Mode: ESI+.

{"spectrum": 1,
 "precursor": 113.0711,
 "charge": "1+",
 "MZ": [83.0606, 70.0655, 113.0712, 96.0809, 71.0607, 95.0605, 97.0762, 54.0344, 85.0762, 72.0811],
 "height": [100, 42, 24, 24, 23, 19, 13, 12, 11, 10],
 "ion": ["C4H7N2+ (CH2O lost)", "C4H8N+ (HNCO lost)", "C5H9N2O+ (precursor)", "", "C3H7N2+ (C2H2O lost)", "C5H7N2+ (H2O lost)", "", "C3H4N+ (C2H5NO lost)", "C4H9N2+ (CO lost)", ""]}
-> Ion C5H9N2O+, likely [M+H]+ of C5H8N2O; structure open. (p = 0.77). Elutes at 436 s.

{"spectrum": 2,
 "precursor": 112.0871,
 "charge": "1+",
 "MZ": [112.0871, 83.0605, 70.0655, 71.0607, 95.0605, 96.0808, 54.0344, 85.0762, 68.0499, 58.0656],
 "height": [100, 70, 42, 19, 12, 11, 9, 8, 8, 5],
 "ion": ["C5H10N3+ (precursor)", "C4H7N2+ (CH3N lost)", "C4H8N+ (CH2N2 lost)", "C3H7N2+ (C2H3N lost)", "C5H7N2+ (NH3 lost)", "", "C3H4N+ (C2H6N2 lost)", "C4H9N2+ (HCN lost)", "C4H6N+ (CH4N2 lost)", "C3H8N+ (C2H2N2 lost)"]}
-> Ion formula C5H10N3+; adduct and structure open. (p = 1.00). Elutes at 443 s.

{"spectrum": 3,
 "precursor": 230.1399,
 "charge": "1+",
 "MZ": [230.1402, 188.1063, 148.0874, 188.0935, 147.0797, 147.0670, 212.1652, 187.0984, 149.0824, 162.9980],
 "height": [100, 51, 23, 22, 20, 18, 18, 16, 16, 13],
 "ion": ["C12H16N5+ (precursor)", "C10H12N4+•", "C8H10N3+ (C4H6N2 lost)", "C9H10N5+ (C3H6 lost)", "C8H9N3+•", "C7H7N4+ (C5H9N lost)", "", "C10H11N4+ (C2H5N lost)", "C7H9N4+ (C5H7N lost)", ""]}
-> Ion formula C12H16N5+; adduct and structure open. Another ion of the same compound would help confirm this. (p = 0.94). Elutes at 443 s.

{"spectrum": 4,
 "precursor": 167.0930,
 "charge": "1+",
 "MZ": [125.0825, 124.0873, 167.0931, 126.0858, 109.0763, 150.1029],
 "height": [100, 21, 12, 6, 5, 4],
 "ion": ["C5H9N4+ (C2H2O lost)", "C6H10N3+ (HNCO lost)", "C7H11N4O+ (precursor)", "", "C6H9N2+ (CH2N2O lost)", ""]}
-> Ion C7H11N4O+, likely [M+H]+ of C7H10N4O; structure open. Likely class: Organonitrogen compounds. (p = 0.95). Elutes at 444 s.
Structure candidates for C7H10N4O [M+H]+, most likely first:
- CC(=O)Nc1nc(C)nc(C)n1 (in silico) (0.06)
- CC(=O)Nc1nnc(C)c(C)n1 (in silico) (0.05)
- N-[6-(methylamino)pyrimidin-4-yl]acetamide, CNc1cc(NC(C)=O)ncn1 (0.04)
- not listed (0.85)

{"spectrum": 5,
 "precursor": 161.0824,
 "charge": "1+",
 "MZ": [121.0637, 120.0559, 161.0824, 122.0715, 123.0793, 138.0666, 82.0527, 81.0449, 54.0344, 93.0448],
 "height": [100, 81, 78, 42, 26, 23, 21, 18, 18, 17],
 "ion": ["C6H7N3+•", "C6H6N3+ (C2H3N lost)", "C8H9N4+ (precursor)", "C6H8N3+ (C2HN lost)", "", "", "", "C4H5N2+ (C4H4N2 lost)", "C3H4N+", "C5H5N2+ (C3H4N2 lost)"]}
-> Ion formula C8H9N4+; adduct and structure open. (p = 1.00). Elutes at 444 s.

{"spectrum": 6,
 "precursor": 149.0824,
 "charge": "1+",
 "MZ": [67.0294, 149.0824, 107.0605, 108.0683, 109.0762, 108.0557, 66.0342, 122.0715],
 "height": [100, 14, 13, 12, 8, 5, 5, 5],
 "ion": ["C3H3N2+ (C4H6N2 lost)", "C7H9N4+ (precursor)", "C6H7N2+ (CH2N2 lost)", "C6H8N2+•", "C6H9N2+ (CN2 lost)", "C5H6N3+ (C2H3N lost)", "C4H4N+ (C3H5N3 lost)", "C6H8N3+ (HCN lost)"]}
-> Ion formula C7H9N4+; adduct and structure open. (p = 1.00). Elutes at 445 s.

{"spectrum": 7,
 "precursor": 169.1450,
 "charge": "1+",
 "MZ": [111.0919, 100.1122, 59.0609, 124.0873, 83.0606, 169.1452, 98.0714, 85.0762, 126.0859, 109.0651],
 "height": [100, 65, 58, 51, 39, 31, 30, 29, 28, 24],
 "ion": ["C6H11N2+ (C2H6N2 lost)", "C6H14N+ (C2H3N3 lost)", "C2H7N2+", "C6H10N3+ (C2H7N lost)", "C4H7N2+ (C4H10N2 lost)", "C8H17N4+ (precursor)", "C4H8N3+ (C4H9N lost)", "C4H9N2+ (C4H8N2 lost)", "", ""]}
-> Ion C8H17N4+, likely [M+H]+ of C8H16N4; structure open. (p = 0.81). Elutes at 447 s.

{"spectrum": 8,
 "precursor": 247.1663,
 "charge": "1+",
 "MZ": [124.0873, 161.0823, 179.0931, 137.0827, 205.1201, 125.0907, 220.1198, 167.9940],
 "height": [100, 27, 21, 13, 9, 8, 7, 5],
 "ion": ["C6H10N3+", "C8H9N4+ (C4H10N2 lost)", "", "C6H9N4+", "C9H13N6+ (C3H6 lost)", "", "", ""]}
-> Ion formula C12H19N6+; adduct and structure open. (p = 0.97). Elutes at 448 s.

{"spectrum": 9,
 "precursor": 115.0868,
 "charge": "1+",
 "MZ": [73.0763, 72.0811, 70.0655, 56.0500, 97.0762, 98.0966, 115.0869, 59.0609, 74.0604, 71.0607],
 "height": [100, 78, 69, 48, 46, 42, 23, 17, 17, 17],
 "ion": ["C3H9N2+ (C2H2O lost)", "C4H10N+ (HNCO lost)", "C4H8N+ (CH3NO lost)", "C3H6N+ (C2H5NO lost)", "C5H9N2+ (H2O lost)", "", "C5H11N2O+ (precursor)", "C2H7N2+ (C3H4O lost)", "C3H8NO+ (C2H3N lost)", "C3H7N2+ (C2H4O lost)"]}
-> Ion C5H11N2O+, likely [M+H]+ of C5H10N2O; structure open. (p = 0.91). Elutes at 448 s.

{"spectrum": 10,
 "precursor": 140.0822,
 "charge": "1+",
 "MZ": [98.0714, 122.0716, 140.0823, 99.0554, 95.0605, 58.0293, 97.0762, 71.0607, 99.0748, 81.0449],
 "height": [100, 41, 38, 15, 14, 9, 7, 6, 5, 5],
 "ion": ["C4H8N3+ (C2H2O lost)", "C6H8N3+ (H2O lost)", "C6H10N3O+ (precursor)", "C4H7N2O+ (C2H3N lost)", "C5H7N2+ (CH3NO lost)", "C2H4NO+ (C4H6N2 lost)", "C5H9N2+ (HNCO lost)", "C3H7N2+ (C3H3NO lost)", "", "C4H5N2+ (C2H5NO lost)"]}
-> Ion C6H10N3O+, likely [M+H]+ of C6H9N3O; structure open. Likely class: Organonitrogen compounds. (p = 0.95). Elutes at 450 s.

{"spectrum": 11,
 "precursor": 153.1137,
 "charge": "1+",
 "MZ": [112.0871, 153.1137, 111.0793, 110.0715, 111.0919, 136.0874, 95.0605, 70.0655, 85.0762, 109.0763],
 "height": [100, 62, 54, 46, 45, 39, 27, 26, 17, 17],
 "ion": ["C5H10N3+ (C2H3N lost)", "C7H13N4+ (precursor)", "", "C5H8N3+ (C2H5N lost)", "C6H11N2+ (CH2N2 lost)", "C7H10N3+ (NH3 lost)", "C5H7N2+ (C2H6N2 lost)", "C4H8N+ (C3H5N3 lost)", "C4H9N2+ (C3H4N2 lost)", "C6H9N2+ (CH4N2 lost)"]}
-> Ion formula C7H13N4+; adduct and structure open. (p = 0.98). Elutes at 455 s.

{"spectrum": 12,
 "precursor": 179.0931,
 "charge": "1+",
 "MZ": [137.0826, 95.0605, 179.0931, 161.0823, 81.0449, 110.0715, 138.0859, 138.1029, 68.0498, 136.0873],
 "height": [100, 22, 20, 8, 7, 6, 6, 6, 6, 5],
 "ion": ["C6H9N4+ (C2H2O lost)", "C5H7N2+ (C3H4N2O lost)", "C8H11N4O+ (precursor)", "C8H9N4+ (H2O lost)", "C4H5N2+ (C4H6N2O lost)", "C5H8N3+ (C3H3NO lost)", "", "", "C4H6N+", "C7H10N3+ (HNCO lost)"]}
-> Ion formula C8H11N4O+; adduct and structure open. (p = 0.96). Elutes at 455 s.

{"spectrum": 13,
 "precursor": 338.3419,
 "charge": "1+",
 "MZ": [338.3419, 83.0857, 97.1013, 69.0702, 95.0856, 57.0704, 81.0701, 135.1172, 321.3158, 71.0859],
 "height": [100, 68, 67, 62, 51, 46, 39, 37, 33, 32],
 "ion": ["C22H44NO+ (precursor)", "C6H11+", "C7H13+", "C5H9+", "C7H11+", "C4H9+", "C6H9+", "C10H15+", "C22H41O+ (NH3 lost)", "C5H11+"]}
-> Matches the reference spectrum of FA 22:1 amide: C22H43NO, ion [M+H]+. (fatty acid amide). Elutes at 456 s.

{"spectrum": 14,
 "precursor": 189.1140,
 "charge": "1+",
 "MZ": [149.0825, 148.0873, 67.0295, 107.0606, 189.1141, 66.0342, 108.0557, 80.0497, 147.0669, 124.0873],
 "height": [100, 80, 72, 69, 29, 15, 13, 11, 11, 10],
 "ion": ["C7H9N4+ (C3H4 lost)", "C8H10N3+ (C2H3N lost)", "C3H3N2+", "C6H7N2+ (C4H6N2 lost)", "C10H13N4+ (precursor)", "C4H4N+", "C5H6N3+ (C5H7N lost)", "C5H6N+", "C7H7N4+ (C3H6 lost)", "C6H10N3+ (C4H3N lost)"]}
-> Ion formula C10H13N4+; adduct and structure open. (p = 0.97). Elutes at 457 s.

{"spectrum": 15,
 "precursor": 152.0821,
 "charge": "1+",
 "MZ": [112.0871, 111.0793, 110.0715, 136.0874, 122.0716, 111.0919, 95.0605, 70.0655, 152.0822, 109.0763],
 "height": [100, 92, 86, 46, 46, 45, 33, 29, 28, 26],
 "ion": ["", "", "C5H8N3+ (C2H2O lost)", "", "C6H8N3+ (CH2O lost)", "", "C5H7N2+ (C2H3NO lost)", "C4H8N+ (C3H2N2O lost)", "C7H10N3O+ (precursor)", "C6H9N2+ (HNCO lost)"]}
-> Ion formula C7H10N3O+; adduct and structure open. (p = 1.00). Elutes at 461 s.

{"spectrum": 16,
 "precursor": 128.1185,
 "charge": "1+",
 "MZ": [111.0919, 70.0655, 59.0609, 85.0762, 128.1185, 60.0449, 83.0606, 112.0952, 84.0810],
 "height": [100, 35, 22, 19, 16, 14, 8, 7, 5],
 "ion": ["C6H11N2+ (NH3 lost)", "C4H8N+ (C2H6N2 lost)", "C2H7N2+ (C4H7N lost)", "C4H9N2+ (C2H5N lost)", "C6H14N3+ (precursor)", "", "C4H7N2+ (C2H7N lost)", "", "C5H10N+ (CH4N2 lost)"]}
-> Ion formula C6H14N3+; adduct and structure open. (p = 1.00). Elutes at 461 s.
Structure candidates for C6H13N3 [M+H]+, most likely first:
- 2-(2-methyl-4,5-dihydroimidazol-1-yl)ethanamine, CC1=NCCN1CCN (0.10)
- not listed (0.90)

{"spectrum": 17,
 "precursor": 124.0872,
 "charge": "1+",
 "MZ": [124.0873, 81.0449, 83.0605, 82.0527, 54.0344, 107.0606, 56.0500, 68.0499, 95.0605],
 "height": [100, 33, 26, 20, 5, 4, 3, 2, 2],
 "ion": ["C6H10N3+ (precursor)", "C4H5N2+ (C2H5N lost)", "C4H7N2+ (C2H3N lost)", "", "C3H4N+ (C3H6N2 lost)", "C6H7N2+ (NH3 lost)", "C3H6N+ (C3H4N2 lost)", "C4H6N+ (C2H4N2 lost)", "C5H7N2+ (CH3N lost)"]}
-> Ion formula C6H10N3+; adduct and structure open. (p = 1.00). Elutes at 462 s.

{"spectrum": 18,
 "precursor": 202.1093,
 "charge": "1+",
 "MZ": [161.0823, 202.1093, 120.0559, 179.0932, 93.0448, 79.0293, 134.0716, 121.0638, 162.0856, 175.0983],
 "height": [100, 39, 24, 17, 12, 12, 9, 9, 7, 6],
 "ion": ["C8H9N4+ (C2H3N lost)", "C10H12N5+ (precursor)", "C6H6N3+ (C4H6N2 lost)", "", "C5H5N2+", "C4H3N2+", "C7H8N3+ (C3H4N2 lost)", "", "", "C9H11N4+ (HCN lost)"]}
-> Ion formula C10H12N5+; adduct and structure open. (p = 0.99). Elutes at 464 s.

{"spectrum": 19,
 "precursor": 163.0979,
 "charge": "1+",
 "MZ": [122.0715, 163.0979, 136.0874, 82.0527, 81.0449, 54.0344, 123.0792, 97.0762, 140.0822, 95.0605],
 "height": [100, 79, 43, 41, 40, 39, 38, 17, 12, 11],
 "ion": ["C6H8N3+ (C2H3N lost)", "C8H11N4+ (precursor)", "C7H10N3+ (HCN lost)", "", "C4H5N2+ (C4H6N2 lost)", "C3H4N+", "C6H9N3+•", "C5H9N2+ (C3H2N2 lost)", "", "C5H7N2+ (C3H4N2 lost)"]}
-> Ion formula C8H11N4+; adduct and structure open. (p = 1.00). Elutes at 465 s.

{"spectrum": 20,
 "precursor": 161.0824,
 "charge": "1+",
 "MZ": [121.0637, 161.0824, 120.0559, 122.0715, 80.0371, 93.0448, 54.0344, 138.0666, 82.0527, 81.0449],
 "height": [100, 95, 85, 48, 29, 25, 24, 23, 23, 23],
 "ion": ["C6H7N3+•", "C8H9N4+ (precursor)", "C6H6N3+ (C2H3N lost)", "C6H8N3+ (C2HN lost)", "C4H4N2+•", "C5H5N2+ (C3H4N2 lost)", "C3H4N+", "", "", "C4H5N2+ (C4H4N2 lost)"]}
-> Ion formula C8H9N4+; adduct and structure open. (p = 1.00). Elutes at 465 s.

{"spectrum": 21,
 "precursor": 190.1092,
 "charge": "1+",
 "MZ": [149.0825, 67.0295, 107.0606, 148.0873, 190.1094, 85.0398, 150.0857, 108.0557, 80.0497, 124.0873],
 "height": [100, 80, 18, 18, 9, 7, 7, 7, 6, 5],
 "ion": ["C7H9N4+ (C2H3N lost)", "C3H3N2+", "C6H7N2+ (C3H5N3 lost)", "C8H10N3+ (CH2N2 lost)", "C9H12N5+ (precursor)", "", "", "C5H6N3+ (C4H6N2 lost)", "C5H6N+", "C6H10N3+ (C3H2N2 lost)"]}
-> Ion formula C9H12N5+; adduct and structure open. (p = 0.99). Elutes at 467 s.

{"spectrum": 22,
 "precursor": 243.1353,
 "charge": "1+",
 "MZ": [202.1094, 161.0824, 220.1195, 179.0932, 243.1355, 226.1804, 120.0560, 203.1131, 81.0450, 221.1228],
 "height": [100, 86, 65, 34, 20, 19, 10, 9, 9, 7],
 "ion": ["C10H12N5+ (C2H3N lost)", "C8H9N4+ (C4H6N2 lost)", "", "", "C12H15N6+ (precursor)", "", "C6H6N3+", "", "C4H5N2+", ""]}
-> Ion formula C12H15N6+; adduct and structure open. Another ion of the same compound would help confirm this. (p = 0.97). Elutes at 470 s.

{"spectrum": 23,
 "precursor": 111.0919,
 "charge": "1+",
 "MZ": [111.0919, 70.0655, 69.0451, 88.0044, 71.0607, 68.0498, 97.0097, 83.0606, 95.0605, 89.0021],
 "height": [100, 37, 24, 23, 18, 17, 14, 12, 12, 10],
 "ion": ["C6H11N2+ (precursor)", "C4H8N+ (C2H3N lost)", "C3H5N2+ (C3H6 lost)", "", "C3H7N2+ (C3H4 lost)", "C4H6N+ (C2H5N lost)", "", "C4H7N2+ (C2H4 lost)", "C5H7N2+ (CH4 lost)", ""]}
-> Ion formula C6H11N2+; adduct and structure open. (p = 1.00). Elutes at 476 s.

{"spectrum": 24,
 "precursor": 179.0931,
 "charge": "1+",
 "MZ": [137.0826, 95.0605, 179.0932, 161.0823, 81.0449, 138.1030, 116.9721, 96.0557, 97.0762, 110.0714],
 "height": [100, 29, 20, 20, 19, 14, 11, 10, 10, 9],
 "ion": ["C6H9N4+ (C2H2O lost)", "C5H7N2+ (C3H4N2O lost)", "C8H11N4O+ (precursor)", "C8H9N4+ (H2O lost)", "C4H5N2+ (C4H6N2O lost)", "", "", "C4H6N3+ (C4H5NO lost)", "C5H9N2+ (C3H2N2O lost)", "C5H8N3+ (C3H3NO lost)"]}
-> Ion formula C8H11N4O+; adduct and structure open. (p = 0.96). Elutes at 477 s.

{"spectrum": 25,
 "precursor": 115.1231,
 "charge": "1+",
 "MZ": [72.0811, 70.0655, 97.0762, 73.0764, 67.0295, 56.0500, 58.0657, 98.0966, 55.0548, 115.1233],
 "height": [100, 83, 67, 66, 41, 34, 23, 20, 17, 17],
 "ion": ["C4H10N+ (C2H5N lost)", "C4H8N+ (C2H7N lost)", "", "C3H9N2+ (C3H6 lost)", "", "C3H6N+ (C3H9N lost)", "C3H8N+ (C3H7N lost)", "C6H12N+ (NH3 lost)", "C4H7+ (C2H8N2 lost)", "C6H15N2+ (precursor)"]}
-> Ion C6H15N2+, likely [M+H]+ of C6H14N2; structure open. (p = 0.95). Elutes at 478 s.

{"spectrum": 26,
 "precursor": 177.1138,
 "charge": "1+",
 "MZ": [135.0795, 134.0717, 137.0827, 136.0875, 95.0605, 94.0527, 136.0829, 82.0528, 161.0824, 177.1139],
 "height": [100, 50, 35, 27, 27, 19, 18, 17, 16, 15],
 "ion": ["C7H9N3+•", "C7H8N3+ (C2H5N lost)", "C6H9N4+ (C3H4 lost)", "C7H10N3+ (C2H3N lost)", "C5H7N2+ (C4H6N2 lost)", "C5H6N2+•", "", "", "C8H9N4+ (CH4 lost)", "C9H13N4+ (precursor)"]}
-> Ion formula C9H13N4+; adduct and structure open. Another ion of the same compound would help confirm this. (p = 0.92). Elutes at 479 s.

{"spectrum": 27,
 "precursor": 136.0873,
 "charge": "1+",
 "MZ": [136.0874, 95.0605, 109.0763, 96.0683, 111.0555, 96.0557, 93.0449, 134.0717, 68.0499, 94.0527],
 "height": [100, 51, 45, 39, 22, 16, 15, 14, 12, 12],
 "ion": ["C7H10N3+ (precursor)", "C5H7N2+ (C2H3N lost)", "C6H9N2+ (HCN lost)", "", "", "C4H6N3+ (C3H4 lost)", "C5H5N2+ (C2H5N lost)", "", "C4H6N+ (C3H4N2 lost)", "C5H6N2+•"]}
-> Ion formula C7H10N3+; adduct and structure open. (p = 0.94). Elutes at 483 s.

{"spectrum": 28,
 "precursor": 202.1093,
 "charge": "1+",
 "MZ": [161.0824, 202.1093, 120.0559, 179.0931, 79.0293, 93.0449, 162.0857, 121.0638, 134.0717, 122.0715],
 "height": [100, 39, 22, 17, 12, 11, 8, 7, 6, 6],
 "ion": ["C8H9N4+ (C2H3N lost)", "C10H12N5+ (precursor)", "C6H6N3+ (C4H6N2 lost)", "", "C4H3N2+", "C5H5N2+", "", "", "C7H8N3+ (C3H4N2 lost)", "C6H8N3+ (C4H4N2 lost)"]}
-> Ion formula C10H12N5+; adduct and structure open. (p = 0.99). Elutes at 485 s.

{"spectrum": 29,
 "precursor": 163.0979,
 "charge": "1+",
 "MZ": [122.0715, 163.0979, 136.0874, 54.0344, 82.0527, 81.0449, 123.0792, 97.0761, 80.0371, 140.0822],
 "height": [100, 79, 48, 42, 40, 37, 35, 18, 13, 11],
 "ion": ["C6H8N3+ (C2H3N lost)", "C8H11N4+ (precursor)", "C7H10N3+ (HCN lost)", "C3H4N+", "", "C4H5N2+ (C4H6N2 lost)", "C6H9N3+•", "C5H9N2+ (C3H2N2 lost)", "C4H4N2+•", ""]}
-> Ion formula C8H11N4+; adduct and structure open. (p = 1.00). Elutes at 486 s.

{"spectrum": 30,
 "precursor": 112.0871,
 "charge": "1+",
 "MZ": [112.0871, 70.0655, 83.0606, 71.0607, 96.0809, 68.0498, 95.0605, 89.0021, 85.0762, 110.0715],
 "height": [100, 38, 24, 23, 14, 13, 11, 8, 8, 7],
 "ion": ["C5H10N3+ (precursor)", "C4H8N+ (CH2N2 lost)", "C4H7N2+ (CH3N lost)", "C3H7N2+ (C2H3N lost)", "", "C4H6N+ (CH4N2 lost)", "C5H7N2+ (NH3 lost)", "", "C4H9N2+ (HCN lost)", ""]}
-> Ion formula C5H10N3+; adduct and structure open. (p = 1.00). Elutes at 487 s.

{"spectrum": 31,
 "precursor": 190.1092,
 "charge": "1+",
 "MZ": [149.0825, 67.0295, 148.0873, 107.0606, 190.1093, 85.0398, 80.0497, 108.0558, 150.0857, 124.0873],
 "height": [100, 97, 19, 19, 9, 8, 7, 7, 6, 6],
 "ion": ["C7H9N4+ (C2H3N lost)", "C3H3N2+", "C8H10N3+ (CH2N2 lost)", "C6H7N2+ (C3H5N3 lost)", "C9H12N5+ (precursor)", "", "C5H6N+", "C5H6N3+ (C4H6N2 lost)", "", "C6H10N3+ (C3H2N2 lost)"]}
-> Ion formula C9H12N5+; adduct and structure open. (p = 0.99). Elutes at 488 s.

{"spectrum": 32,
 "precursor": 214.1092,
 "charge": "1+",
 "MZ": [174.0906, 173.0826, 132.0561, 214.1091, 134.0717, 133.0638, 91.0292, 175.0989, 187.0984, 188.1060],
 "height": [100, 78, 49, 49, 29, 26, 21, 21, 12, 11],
 "ion": ["C9H10N4+•", "C9H9N4+ (C2H3N lost)", "C7H6N3+ (C4H6N2 lost)", "C11H12N5+ (precursor)", "C7H8N3+ (C4H4N2 lost)", "C7H7N3+•", "C5H3N2+", "C9H11N4+ (C2HN lost)", "C10H11N4+ (HCN lost)", "C10H12N4+•"]}
-> Ion formula C11H12N5+; adduct and structure open. (p = 0.96). Elutes at 489 s.

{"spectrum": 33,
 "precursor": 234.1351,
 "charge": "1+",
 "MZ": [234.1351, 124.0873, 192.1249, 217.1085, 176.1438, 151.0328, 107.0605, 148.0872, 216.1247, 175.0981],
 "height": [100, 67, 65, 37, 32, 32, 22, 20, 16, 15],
 "ion": ["C11H16N5O+ (precursor)", "C6H10N3+", "C9H14N5+ (C2H2O lost)", "C11H13N4O+ (NH3 lost)", "", "", "C6H7N2+", "C8H10N3+ (C3H6N2O lost)", "C11H14N5+ (H2O lost)", "C9H11N4+ (C2H5NO lost)"]}
-> Ion formula C11H16N5O+; adduct and structure open. (p = 0.99). Elutes at 494 s.

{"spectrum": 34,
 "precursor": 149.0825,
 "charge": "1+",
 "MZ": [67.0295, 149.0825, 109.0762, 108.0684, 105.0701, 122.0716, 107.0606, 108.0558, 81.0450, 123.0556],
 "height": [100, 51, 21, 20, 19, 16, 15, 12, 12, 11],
 "ion": ["C3H3N2+ (C4H6N2 lost)", "C7H9N4+ (precursor)", "C6H9N2+ (CN2 lost)", "C6H8N2+•", "", "C6H8N3+ (HCN lost)", "C6H7N2+ (CH2N2 lost)", "C5H6N3+ (C2H3N lost)", "C4H5N2+ (C3H4N2 lost)", ""]}
-> Ion formula C7H9N4+; adduct and structure open. (p = 1.00). Elutes at 497 s.
Structure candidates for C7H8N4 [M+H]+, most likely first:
- (2,6-dimethylpyrimidin-4-yl)cyanamide, Cc1cc(NC#N)nc(C)n1 (0.25)
- (4,6-Dimethylpyrimidin-2-yl)cyanamide, Cc1cc(C)nc(NC#N)n1 (0.12)
- 5,7-dimethyl-[1,2,4]triazolo[1,5-a]pyrimidine, Cc1cc(C)n2ncnc2n1 (0.09)
- not listed (0.54)

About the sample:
Acquired on: Q Exactive
Run type: blank
Title: Mono-Colonized GF Reporter Mice
MassIVE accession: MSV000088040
